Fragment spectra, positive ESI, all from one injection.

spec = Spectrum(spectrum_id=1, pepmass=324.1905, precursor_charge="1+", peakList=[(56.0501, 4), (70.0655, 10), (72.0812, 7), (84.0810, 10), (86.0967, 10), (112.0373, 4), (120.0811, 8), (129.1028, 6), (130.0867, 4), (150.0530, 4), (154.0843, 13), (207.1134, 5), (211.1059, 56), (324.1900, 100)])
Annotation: C14H27N3NaO4+; most likely C14H27N3O4 as [M+Na]+. No structure assigned. Retention 2.2 min.
Assigned peaks: 56.0501 C3H6N+; 70.0655 C4H8N+; 72.0812 C4H10N+; 84.0810 C5H10N+; 86.0967 C5H12N+; 112.0373 C3H7NNaO2+; 120.0811 C8H10N+; 129.1028 C6H13N2O+; 130.0867 C6H12NO2+; 150.0530 C6H9NNaO2+; 154.0843 C6H13NNaO2+; 207.1134 C11H15N2O2+; 211.1059 C8H16N2NaO3+; 324.1900 C14H27N3NaO4+ precursor

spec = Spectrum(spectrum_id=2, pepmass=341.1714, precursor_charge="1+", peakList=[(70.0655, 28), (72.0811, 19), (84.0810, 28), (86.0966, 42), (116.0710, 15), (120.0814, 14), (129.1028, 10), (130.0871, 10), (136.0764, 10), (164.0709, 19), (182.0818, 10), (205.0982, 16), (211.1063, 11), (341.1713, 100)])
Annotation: C16H25N2O6+; most likely C16H24N2O6 as [M+H]+. No structure assigned. Retention 2.2 min.
Assigned peaks: 70.0655 C4H8N+; 72.0811 C4H10N+; 84.0810 C5H10N+; 86.0966 C5H12N+; 116.0710 C5H10NO2+; 120.0814 C8H10N+; 129.1028 C6H13N2O+; 130.0871 C6H12NO2+; 136.0764 C8H10NO+; 164.0709 C9H10NO2+; 182.0818 C9H12NO3+; 205.0982 C11H13N2O2+; 341.1713 C16H25N2O6+ precursor

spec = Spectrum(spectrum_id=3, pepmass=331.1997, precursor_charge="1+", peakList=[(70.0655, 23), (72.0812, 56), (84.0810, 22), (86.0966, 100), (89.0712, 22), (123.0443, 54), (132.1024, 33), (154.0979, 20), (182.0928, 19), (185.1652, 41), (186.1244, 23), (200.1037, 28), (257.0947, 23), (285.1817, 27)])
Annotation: C14H27N4O5+; most likely C14H26N4O5 as [M+H]+. No structure assigned. Retention 0.9 min.
Assigned peaks: 70.0655 C4H8N+; 72.0812 C4H10N+; 84.0810 C5H10N+; 86.0966 C5H12N+; 89.0712 C3H9N2O+; 123.0443 C7H7O2+; 132.1024 C6H14NO2+; 154.0979 C7H12N3O+; 182.0928 C8H12N3O2+; 185.1652 C10H21N2O+; 186.1244 C8H16N3O2+; 200.1037 C8H14N3O3+

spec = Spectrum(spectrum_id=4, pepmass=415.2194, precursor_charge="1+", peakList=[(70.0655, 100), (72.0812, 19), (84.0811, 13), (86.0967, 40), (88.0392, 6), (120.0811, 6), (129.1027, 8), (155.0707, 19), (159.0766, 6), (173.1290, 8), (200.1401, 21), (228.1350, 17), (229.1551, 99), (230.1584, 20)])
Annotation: C18H31N4O7+; most likely C18H30N4O7 as [M+H]+. No structure assigned. Retention 1.9 min.
Assigned peaks: 70.0655 C4H8N+; 72.0812 C4H10N+; 84.0811 C5H10N+; 86.0967 C5H12N+; 88.0392 C3H6NO2+; 120.0811 C8H10N+; 129.1027 C6H13N2O+; 155.0707 C8H11O3+; 159.0766 C6H11N2O3+; 173.1290 C8H17N2O2+; 200.1401 C9H18N3O2+; 228.1350 C10H18N3O3+; 229.1551 C11H21N2O3+

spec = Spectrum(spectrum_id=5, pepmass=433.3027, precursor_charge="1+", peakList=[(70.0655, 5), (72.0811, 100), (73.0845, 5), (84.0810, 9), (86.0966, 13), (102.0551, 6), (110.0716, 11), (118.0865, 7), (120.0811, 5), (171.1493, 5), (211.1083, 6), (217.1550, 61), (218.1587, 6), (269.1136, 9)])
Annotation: The ion is C20H41N4O6+. Retention 0.5 min.
Assigned peaks: 70.0655 C4H8N+; 72.0811 C4H10N+; 84.0810 C5H10N+; 86.0966 C5H12N+; 102.0551 C4H8NO2+; 110.0716 C5H8N3+; 118.0865 C5H12NO2+; 120.0811 C8H10N+; 171.1493 C9H19N2O+; 211.1083 C10H15N2O3+; 217.1550 C10H21N2O3+

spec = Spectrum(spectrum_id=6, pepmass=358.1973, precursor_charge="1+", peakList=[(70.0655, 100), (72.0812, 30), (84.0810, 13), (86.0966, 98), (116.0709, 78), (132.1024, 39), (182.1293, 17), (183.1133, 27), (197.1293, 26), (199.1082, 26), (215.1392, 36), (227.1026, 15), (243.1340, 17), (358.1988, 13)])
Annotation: C16H28N3O6+; most likely C16H27N3O6 as [M+H]+. No structure assigned. Likely class: Carboxylic acids and derivatives. Retention 2.0 min.
Assigned peaks: 70.0655 C4H8N+; 72.0812 C4H10N+; 84.0810 C5H10N+; 86.0966 C5H12N+; 116.0709 C5H10NO2+; 132.1024 C6H14NO2+; 182.1293 C9H16N3O+; 183.1133 C9H15N2O2+; 197.1293 C10H17N2O2+; 199.1082 C9H15N2O3+; 215.1392 C10H19N2O3+; 227.1026 C10H15N2O4+; 243.1340 C11H19N2O4+; 358.1988 C16H28N3O6+ precursor
Possible structures for C16H27N3O6 [M+H]+ (probability): Glu-Ile-Pro, CCC(C)C(NC(=O)C(N)CCC(=O)O)C(=O)N1CCCC1C(=O)O (23%); Glu-Leu-Pro, CC(C)CC(NC(=O)C(N)CCC(=O)O)C(=O)N1CCCC1C(=O)O (11%); other (66%)

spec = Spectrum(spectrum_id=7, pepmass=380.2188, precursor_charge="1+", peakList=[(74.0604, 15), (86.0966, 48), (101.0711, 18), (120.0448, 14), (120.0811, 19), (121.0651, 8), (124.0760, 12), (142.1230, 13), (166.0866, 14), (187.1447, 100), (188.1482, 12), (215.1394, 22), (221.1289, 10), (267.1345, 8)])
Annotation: C19H30N3O5+; most likely C19H29N3O5 as [M+H]+. No structure assigned. Likely class: Polypeptides. Retention 2.7 min.
Assigned peaks: 74.0604 C3H8NO+; 86.0966 C5H12N+; 101.0711 C4H9N2O+; 120.0448 C7H6NO+; 120.0811 C8H10N+; 121.0651 C8H9O+; 124.0760 C7H10NO+; 142.1230 C8H16NO+; 166.0866 C9H12NO2+; 187.1447 C9H19N2O2+; 215.1394 C10H19N2O3+; 221.1289 C12H17N2O2+; 267.1345 C13H19N2O4+
Possible structures for C19H29N3O5 [M+H]+ (probability): Thr-Ile-Phe, CCC(C)C(NC(=O)C(N)C(C)O)C(=O)NC(Cc1ccccc1)C(=O)O (44%); Thr-Leu-Phe, CC(C)CC(NC(=O)C(N)C(C)O)C(=O)NC(Cc1ccccc1)C(=O)O (7%); other (49%)

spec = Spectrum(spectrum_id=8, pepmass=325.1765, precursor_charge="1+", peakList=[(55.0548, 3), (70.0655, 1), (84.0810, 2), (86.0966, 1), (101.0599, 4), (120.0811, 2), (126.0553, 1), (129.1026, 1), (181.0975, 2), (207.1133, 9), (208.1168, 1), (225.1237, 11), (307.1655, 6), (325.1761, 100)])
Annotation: Tentative composition C16H25N2O5+. Retention 2.4 min.
Assigned peaks: 55.0548 C4H7+; 70.0655 C4H8N+; 84.0810 C5H10N+; 86.0966 C5H12N+; 101.0599 C5H9O2+; 120.0811 C8H10N+; 126.0553 C6H8NO2+; 129.1026 C6H13N2O+; 181.0975 C9H13N2O2+; 207.1133 C11H15N2O2+; 225.1237 C11H17N2O3+; 307.1655 C16H23N2O4+ (H2O lost); 325.1761 C16H25N2O5+ precursor

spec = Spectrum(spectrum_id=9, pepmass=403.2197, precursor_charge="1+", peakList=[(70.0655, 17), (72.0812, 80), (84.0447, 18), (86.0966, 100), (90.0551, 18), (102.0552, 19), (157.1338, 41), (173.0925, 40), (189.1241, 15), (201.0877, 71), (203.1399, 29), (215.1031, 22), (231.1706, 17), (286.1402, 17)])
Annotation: C17H31N4O7+; most likely C17H30N4O7 as [M+H]+. No structure assigned. Retention 0.9 min.
Assigned peaks: 70.0655 C4H8N+; 72.0812 C4H10N+; 84.0447 C4H6NO+; 86.0966 C5H12N+; 90.0551 C3H8NO2+; 102.0552 C4H8NO2+; 157.1338 C8H17N2O+; 173.0925 C7H13N2O3+; 189.1241 C8H17N2O3+; 201.0877 C8H13N2O4+; 203.1399 C9H19N2O3+; 215.1031 C9H15N2O4+; 231.1706 C11H23N2O3+; 286.1402 C12H20N3O5+

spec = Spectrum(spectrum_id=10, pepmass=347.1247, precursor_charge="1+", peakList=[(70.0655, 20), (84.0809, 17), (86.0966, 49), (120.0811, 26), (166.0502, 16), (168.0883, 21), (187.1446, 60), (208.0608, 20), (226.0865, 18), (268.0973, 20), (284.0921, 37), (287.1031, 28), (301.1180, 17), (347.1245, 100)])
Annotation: Formula only (level 4): C17H18N2O6, [M+H]+. Retention 2.5 min.
Assigned peaks: 70.0655 C4H8N+; 84.0809 C5H10N+; 86.0966 C5H12N+; 120.0811 C8H10N+; 166.0502 C8H8NO3+; 208.0608 C10H10NO4+; 226.0865 C14H12NO2+; 268.0973 C16H14NO3+ (CH5NO3 lost); 284.0921 C16H14NO4+ (CH5NO2 lost); 287.1031 C15H15N2O4+ (C2H4O2 lost); 301.1180 C16H17N2O4+ (CH2O2 lost); 347.1245 C17H19N2O6+ precursor

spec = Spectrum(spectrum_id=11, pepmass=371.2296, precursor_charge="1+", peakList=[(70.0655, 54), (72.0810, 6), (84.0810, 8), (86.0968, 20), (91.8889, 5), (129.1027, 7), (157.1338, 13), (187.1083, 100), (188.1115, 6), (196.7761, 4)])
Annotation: C17H31N4O5+; most likely C17H30N4O5 as [M+H]+. No structure assigned. Likely class: Polypeptides. Retention 1.5 min.
Assigned peaks: 70.0655 C4H8N+; 72.0810 C4H10N+; 84.0810 C5H10N+; 86.0968 C5H12N+; 129.1027 C6H13N2O+; 157.1338 C8H17N2O+; 187.1083 C8H15N2O3+

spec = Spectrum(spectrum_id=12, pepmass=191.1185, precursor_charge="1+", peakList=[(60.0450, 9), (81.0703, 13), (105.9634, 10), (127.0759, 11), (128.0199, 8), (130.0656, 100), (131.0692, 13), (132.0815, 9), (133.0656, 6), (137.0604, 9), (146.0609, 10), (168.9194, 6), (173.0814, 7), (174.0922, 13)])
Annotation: The ion is C11H15N2O+. Likely class: Indoles and derivatives. Retention 1.4 min.
Assigned peaks: 60.0450 C2H6NO+; 81.0703 C6H9+; 130.0656 C9H8N+ (C2H7NO lost); 132.0815 C9H10N+ (C2H5NO lost); 133.0656 C9H9O+ (C2H6N2 lost); 146.0609 C9H8NO+ (C2H7N lost); 174.0922 C11H12NO+ (NH3 lost)

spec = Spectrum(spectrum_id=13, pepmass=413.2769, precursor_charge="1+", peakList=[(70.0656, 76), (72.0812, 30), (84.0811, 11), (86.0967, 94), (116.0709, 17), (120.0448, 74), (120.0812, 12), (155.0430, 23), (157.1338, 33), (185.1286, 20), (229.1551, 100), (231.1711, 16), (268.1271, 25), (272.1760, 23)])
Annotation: C20H37N4O5+; most likely C20H36N4O5 as [M+H]+. No structure assigned. Retention 2.8 min.
Assigned peaks: 70.0656 C4H8N+; 72.0812 C4H10N+; 84.0811 C5H10N+; 86.0967 C5H12N+; 116.0709 C5H10NO2+; 120.0448 C7H6NO+; 120.0812 C8H10N+; 157.1338 C8H17N2O+; 185.1286 C9H17N2O2+; 229.1551 C11H21N2O3+; 231.1711 C11H23N2O3+

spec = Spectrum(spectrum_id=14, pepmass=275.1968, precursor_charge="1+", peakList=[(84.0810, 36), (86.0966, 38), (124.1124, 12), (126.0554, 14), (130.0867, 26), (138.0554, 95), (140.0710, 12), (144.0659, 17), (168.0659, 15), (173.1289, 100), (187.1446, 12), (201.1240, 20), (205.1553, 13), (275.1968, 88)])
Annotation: C13H27N2O4+; most likely C13H26N2O4 as [M+H]+. No structure assigned. Retention 0.5 min.
Assigned peaks: 84.0810 C5H10N+; 86.0966 C5H12N+; 124.1124 C8H14N+; 126.0554 C6H8NO2+; 130.0867 C6H12NO2+; 138.0554 C7H8NO2+; 140.0710 C7H10NO2+; 144.0659 C6H10NO3+; 173.1289 C8H17N2O2+; 187.1446 C9H19N2O2+ (C4H8O2 lost); 201.1240 C9H17N2O3+ (C4H10O lost); 205.1553 C9H21N2O3+ (C4H6O lost); 275.1968 C13H27N2O4+ precursor

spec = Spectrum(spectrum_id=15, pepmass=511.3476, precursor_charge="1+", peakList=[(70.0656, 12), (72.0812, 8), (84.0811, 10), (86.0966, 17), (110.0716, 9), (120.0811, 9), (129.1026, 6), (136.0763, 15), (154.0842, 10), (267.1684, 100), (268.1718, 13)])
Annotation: The ion is C24H48N4NaO6+. This ion alone may not settle the call. Retention 2.1 min.
Assigned peaks: 70.0656 C4H8N+; 72.0812 C4H10N+; 84.0811 C5H10N+; 86.0966 C5H12N+; 110.0716 C5H8N3+; 120.0811 C8H10N+; 129.1026 C6H13N2O+; 136.0763 C8H10NO+; 154.0842 C6H13NNaO2+; 267.1684 C12H24N2NaO3+

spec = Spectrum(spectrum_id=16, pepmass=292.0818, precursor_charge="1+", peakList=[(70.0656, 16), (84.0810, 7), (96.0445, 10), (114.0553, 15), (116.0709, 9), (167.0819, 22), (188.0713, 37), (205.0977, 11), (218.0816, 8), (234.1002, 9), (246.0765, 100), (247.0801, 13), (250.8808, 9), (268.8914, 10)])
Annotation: The ion is C14H14NO6+. Retention 1.9 min.
Assigned peaks: 70.0656 C4H8N+; 96.0445 C5H6NO+; 114.0553 C5H8NO2+; 188.0713 C11H10NO2+; 218.0816 C12H12NO3+ (C2H2O3 lost); 246.0765 C13H12NO4+ (CH2O2 lost)

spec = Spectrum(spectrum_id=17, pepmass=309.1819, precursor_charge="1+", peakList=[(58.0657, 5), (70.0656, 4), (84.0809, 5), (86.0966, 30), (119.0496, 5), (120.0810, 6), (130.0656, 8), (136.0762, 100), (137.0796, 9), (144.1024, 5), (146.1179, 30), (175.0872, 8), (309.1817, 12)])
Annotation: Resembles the [M+H]+ spectrum of H-Tyr-Leu-OH (CC(C)CC(NC(=O)C(N)Cc1ccc(O)cc1)C(=O)O, m/z 295.1652); the precursor differs by +CH2. (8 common, 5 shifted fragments) Formula C16H24N2O4, [M+H]+. The link is tentative. Retention 2.7 min.
Assigned peaks: 70.0656 C4H8N+; 84.0809 C5H10N+; 86.0966 C5H12N+; 119.0496 C8H7O+; 120.0810 C8H10N+; 136.0762 C8H10NO+; 144.1024 C7H14NO2+; 146.1179 C7H16NO2+; 309.1817 C16H25N2O4+ precursor

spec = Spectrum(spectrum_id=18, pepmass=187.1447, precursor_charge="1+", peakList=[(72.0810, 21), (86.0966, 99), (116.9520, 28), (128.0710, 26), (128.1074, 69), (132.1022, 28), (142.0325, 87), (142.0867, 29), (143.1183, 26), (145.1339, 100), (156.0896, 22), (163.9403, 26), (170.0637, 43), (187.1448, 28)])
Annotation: Best structure, with high confidence: N-(5-acetamidopentyl)acetamide, CC(=O)NCCCCCNC(C)=O (C9H18N2O2, [M+H]+). Likely class: Carboxylic acids and derivatives. Retention 0.8 min.
Assigned peaks: 72.0810 C4H10N+; 86.0966 C5H12N+; 128.0710 C6H10NO2+ (C3H9N lost); 128.1074 C7H14NO+ (C2H5NO lost); 132.1022 C6H14NO2+ (C3H5N lost); 142.0867 C7H12NO2+ (C2H7N lost); 143.1183 C7H15N2O+ (C2H4O lost); 145.1339 C7H17N2O+ (C2H2O lost); 187.1448 C9H19N2O2+ precursor
Possible structures for C9H18N2O2 [M+H]+ (probability): N-(5-acetamidopentyl)acetamide, CC(=O)NCCCCCNC(C)=O (91%); other (9%)

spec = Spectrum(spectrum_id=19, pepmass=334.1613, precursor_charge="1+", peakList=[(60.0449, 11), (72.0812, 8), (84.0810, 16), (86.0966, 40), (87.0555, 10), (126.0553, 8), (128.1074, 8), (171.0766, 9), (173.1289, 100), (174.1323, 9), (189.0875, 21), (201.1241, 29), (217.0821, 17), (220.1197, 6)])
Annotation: C13H24N3O7+; most likely C13H23N3O7 as [M+H]+. No structure assigned. Retention 0.4 min.
Assigned peaks: 60.0449 C2H6NO+; 72.0812 C4H10N+; 84.0810 C5H10N+; 86.0966 C5H12N+; 87.0555 C3H7N2O+; 126.0553 C6H8NO2+; 128.1074 C7H14NO+; 171.0766 C7H11N2O3+; 173.1289 C8H17N2O2+; 189.0875 C7H13N2O4+; 201.1241 C9H17N2O3+; 217.0821 C8H13N2O5+
Possible structures for C13H23N3O7 [M+H]+ (probability): Ser-Glu-Val, CC(C)C(NC(=O)C(CCC(=O)O)NC(=O)C(N)CO)C(=O)O (23%); Asp-Thr-Val, CC(C)C(NC(=O)C(NC(=O)C(N)CC(=O)O)C(C)O)C(=O)O (4%); other (73%)

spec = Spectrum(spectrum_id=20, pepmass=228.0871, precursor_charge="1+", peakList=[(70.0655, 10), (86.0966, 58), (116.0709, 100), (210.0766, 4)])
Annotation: C10H14NO5+; most likely C10H13NO5 as [M+H]+. No structure assigned. Likely class: Carboxylic acids and derivatives. Retention 1.0 min.
Assigned peaks: 70.0655 C4H8N+; 116.0709 C5H10NO2+; 210.0766 C10H12NO4+ (H2O lost)

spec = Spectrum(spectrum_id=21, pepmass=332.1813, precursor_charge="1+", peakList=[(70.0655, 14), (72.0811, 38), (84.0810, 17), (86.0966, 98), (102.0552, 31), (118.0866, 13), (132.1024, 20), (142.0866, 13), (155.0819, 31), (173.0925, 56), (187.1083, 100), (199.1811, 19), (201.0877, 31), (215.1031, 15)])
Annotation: C14H26N3O6+; most likely C14H25N3O6 as [M+H]+. No structure assigned. Retention 1.0 min.
Assigned peaks: 70.0655 C4H8N+; 72.0811 C4H10N+; 84.0810 C5H10N+; 86.0966 C5H12N+; 102.0552 C4H8NO2+; 118.0866 C5H12NO2+; 132.1024 C6H14NO2+; 142.0866 C7H12NO2+; 155.0819 C7H11N2O2+; 173.0925 C7H13N2O3+; 187.1083 C8H15N2O3+; 199.1811 C11H23N2O+; 201.0877 C8H13N2O4+; 215.1031 C9H15N2O4+
Possible structures for C14H25N3O6 [M+H]+ (probability): Asp-Val-Val, CC(C)C(NC(=O)C(NC(=O)C(N)CC(=O)O)C(C)C)C(=O)O (14%); other (86%)

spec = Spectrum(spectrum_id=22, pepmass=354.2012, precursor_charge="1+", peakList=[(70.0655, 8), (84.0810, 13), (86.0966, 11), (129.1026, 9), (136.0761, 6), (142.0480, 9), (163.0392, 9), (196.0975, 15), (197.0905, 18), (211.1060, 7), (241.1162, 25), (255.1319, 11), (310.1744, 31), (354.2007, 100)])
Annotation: C15H29N3NaO5+; most likely C15H29N3O5 as [M+Na]+. No structure assigned. Retention 2.1 min.
Assigned peaks: 70.0655 C4H8N+; 84.0810 C5H10N+; 86.0966 C5H12N+; 129.1026 C6H13N2O+; 136.0761 C8H10NO+; 142.0480 C4H9NNaO3+; 163.0392 C9H7O3+; 196.0975 C10H14NO3+; 197.0905 C7H14N2NaO3+; 211.1060 C8H16N2NaO3+; 241.1162 C9H18N2NaO4+; 255.1319 C10H20N2NaO4+ (C5H9NO lost); 310.1744 C13H25N3NaO4+ (C2H4O lost); 354.2007 C15H29N3NaO5+ precursor

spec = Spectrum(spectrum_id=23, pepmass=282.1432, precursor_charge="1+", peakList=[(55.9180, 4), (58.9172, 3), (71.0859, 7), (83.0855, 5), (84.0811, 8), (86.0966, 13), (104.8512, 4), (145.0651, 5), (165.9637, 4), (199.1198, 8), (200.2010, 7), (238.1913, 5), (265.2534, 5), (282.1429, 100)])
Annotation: C11H21N3NaO4+; most likely C11H21N3O4 as [M+Na]+. No structure assigned. Likely class: Carboxylic acids and derivatives. This ion alone may not settle the call. Retention 1.8 min.
Assigned peaks: 71.0859 C5H11+; 83.0855 C6H11+; 84.0811 C5H10N+; 86.0966 C5H12N+; 145.0651 C10H9O+; 282.1429 C11H21N3NaO4+ precursor

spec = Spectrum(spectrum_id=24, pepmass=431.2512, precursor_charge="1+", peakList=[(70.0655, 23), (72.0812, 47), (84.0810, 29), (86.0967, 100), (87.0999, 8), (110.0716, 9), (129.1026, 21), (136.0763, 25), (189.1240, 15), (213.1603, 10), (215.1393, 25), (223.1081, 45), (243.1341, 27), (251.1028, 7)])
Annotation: C19H35N4O7+; most likely C19H34N4O7 as [M+H]+. No structure assigned. Retention 2.1 min.
Assigned peaks: 70.0655 C4H8N+; 72.0812 C4H10N+; 84.0810 C5H10N+; 86.0967 C5H12N+; 110.0716 C5H8N3+; 129.1026 C6H13N2O+; 136.0763 C8H10NO+; 189.1240 C8H17N2O3+; 213.1603 C11H21N2O2+; 215.1393 C10H19N2O3+; 223.1081 C11H15N2O3+; 243.1341 C11H19N2O4+

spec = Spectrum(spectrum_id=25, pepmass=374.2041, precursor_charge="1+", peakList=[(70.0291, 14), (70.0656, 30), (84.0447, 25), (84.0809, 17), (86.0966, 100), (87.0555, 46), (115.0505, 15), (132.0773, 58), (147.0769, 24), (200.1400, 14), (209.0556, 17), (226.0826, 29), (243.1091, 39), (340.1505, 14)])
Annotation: C15H28N5O6+; most likely C15H27N5O6 as [M+H]+. No structure assigned. Likely class: Polypeptides. Retention 0.7 min.
Assigned peaks: 70.0291 C3H4NO+; 70.0656 C4H8N+; 84.0447 C4H6NO+; 84.0809 C5H10N+; 86.0966 C5H12N+; 87.0555 C3H7N2O+; 115.0505 C4H7N2O2+; 132.0773 C4H10N3O2+; 147.0769 C5H11N2O3+; 200.1400 C9H18N3O2+; 226.0826 C9H12N3O4+; 243.1091 C9H15N4O4+
Possible structures for C15H27N5O6 [M+H]+ (probability): Asn-Gln-Ile, CCC(C)C(NC(=O)C(CCC(N)=O)NC(=O)C(N)CC(N)=O)C(=O)O (9%); Asn-Gln-Leu, CC(C)CC(NC(=O)C(CCC(N)=O)NC(=O)C(N)CC(N)=O)C(=O)O (7%); other (84%)

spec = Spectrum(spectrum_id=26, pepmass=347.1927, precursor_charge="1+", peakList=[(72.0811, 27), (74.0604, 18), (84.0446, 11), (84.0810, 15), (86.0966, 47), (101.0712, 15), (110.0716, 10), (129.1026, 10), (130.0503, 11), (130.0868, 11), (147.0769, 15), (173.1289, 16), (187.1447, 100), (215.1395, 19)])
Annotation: C14H27N4O6+; most likely C14H26N4O6 as [M+H]+. No structure assigned. Retention 0.5 min.
Assigned peaks: 72.0811 C4H10N+; 74.0604 C3H8NO+; 84.0446 C4H6NO+; 84.0810 C5H10N+; 86.0966 C5H12N+; 101.0712 C4H9N2O+; 110.0716 C5H8N3+; 129.1026 C6H13N2O+; 130.0503 C5H8NO3+; 130.0868 C6H12NO2+; 147.0769 C5H11N2O3+; 173.1289 C8H17N2O2+; 187.1447 C9H19N2O2+; 215.1395 C10H19N2O3+

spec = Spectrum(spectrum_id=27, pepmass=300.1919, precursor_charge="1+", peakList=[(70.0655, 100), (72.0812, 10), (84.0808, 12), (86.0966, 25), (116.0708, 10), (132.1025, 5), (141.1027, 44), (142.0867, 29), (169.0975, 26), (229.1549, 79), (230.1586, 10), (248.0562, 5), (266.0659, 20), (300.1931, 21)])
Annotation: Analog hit: diprotin A | CCC(C)C(N)C(=O)N1CCCC1C(=O)NC(C(=O)O)C(C)CC | [M+H]+ | delta -42.0470 | -C3H6. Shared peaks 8, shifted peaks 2. Formula C14H25N3O4, [M+H]+. The scaffold is a hypothesis. Retention 1.1 min.
Assigned peaks: 70.0655 C4H8N+; 72.0812 C4H10N+; 84.0808 C5H10N+; 86.0966 C5H12N+; 116.0708 C5H10NO2+; 132.1025 C6H14NO2+; 141.1027 C7H13N2O+; 169.0975 C8H13N2O2+; 229.1549 C11H21N2O3+ (C3H5NO lost); 300.1931 C14H26N3O4+ precursor

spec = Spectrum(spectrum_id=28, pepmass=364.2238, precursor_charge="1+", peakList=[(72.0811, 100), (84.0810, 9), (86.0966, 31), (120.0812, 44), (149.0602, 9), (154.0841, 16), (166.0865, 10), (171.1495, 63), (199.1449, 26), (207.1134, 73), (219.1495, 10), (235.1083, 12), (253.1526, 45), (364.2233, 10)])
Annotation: C19H30N3O4+; most likely C19H29N3O4 as [M+H]+. No structure assigned. Likely class: Polypeptides. Retention 2.7 min.
Assigned peaks: 72.0811 C4H10N+; 84.0810 C5H10N+; 86.0966 C5H12N+; 120.0812 C8H10N+; 149.0602 C9H9O2+; 166.0865 C9H12NO2+; 171.1495 C9H19N2O+; 199.1449 C10H19N2O2+; 207.1134 C11H15N2O2+; 219.1495 C13H19N2O+; 235.1083 C12H15N2O3+; 364.2233 C19H30N3O4+ precursor
Possible structures for C19H29N3O4 [M+H]+ (probability): Val-Val-Phe, CC(C)C(N)C(=O)NC(C(=O)NC(Cc1ccccc1)C(=O)O)C(C)C (11%); other (89%)

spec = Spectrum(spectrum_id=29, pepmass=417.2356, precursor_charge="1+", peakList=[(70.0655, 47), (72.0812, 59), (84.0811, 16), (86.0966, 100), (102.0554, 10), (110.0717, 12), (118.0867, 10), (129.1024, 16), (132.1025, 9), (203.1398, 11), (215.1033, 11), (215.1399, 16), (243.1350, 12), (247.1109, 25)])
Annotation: C18H33N4O7+; most likely C18H32N4O7 as [M+H]+. No structure assigned. Retention 2.1 min.
Assigned peaks: 70.0655 C4H8N+; 72.0812 C4H10N+; 84.0811 C5H10N+; 86.0966 C5H12N+; 102.0554 C4H8NO2+; 110.0717 C5H8N3+; 118.0867 C5H12NO2+; 129.1024 C6H13N2O+; 132.1025 C6H14NO2+; 203.1398 C9H19N2O3+; 215.1033 C9H15N2O4+; 215.1399 C10H19N2O3+; 243.1350 C11H19N2O4+

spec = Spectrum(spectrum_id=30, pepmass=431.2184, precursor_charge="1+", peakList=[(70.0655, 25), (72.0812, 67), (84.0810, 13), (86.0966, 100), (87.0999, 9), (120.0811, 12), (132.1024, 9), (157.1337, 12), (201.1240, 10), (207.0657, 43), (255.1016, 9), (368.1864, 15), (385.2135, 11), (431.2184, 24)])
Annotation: The ion is C23H31N2O6+. Retention 2.7 min.
Assigned peaks: 70.0655 C4H8N+; 72.0812 C4H10N+; 84.0810 C5H10N+; 86.0966 C5H12N+; 120.0811 C8H10N+; 132.1024 C6H14NO2+; 157.1337 C8H17N2O+; 201.1240 C9H17N2O3+; 207.0657 C11H11O4+; 255.1016 C16H15O3+; 368.1864 C22H26NO4+ (CH5NO2 lost); 385.2135 C22H29N2O4+ (CH2O2 lost); 431.2184 C23H31N2O6+ precursor

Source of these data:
Organism or sample type: Homo sapiens
Instrument: Q Exactive
Material: feces
Treatment: omnivore diet
Material form: aqueous
Extract: methanol-water (1:1)
Method: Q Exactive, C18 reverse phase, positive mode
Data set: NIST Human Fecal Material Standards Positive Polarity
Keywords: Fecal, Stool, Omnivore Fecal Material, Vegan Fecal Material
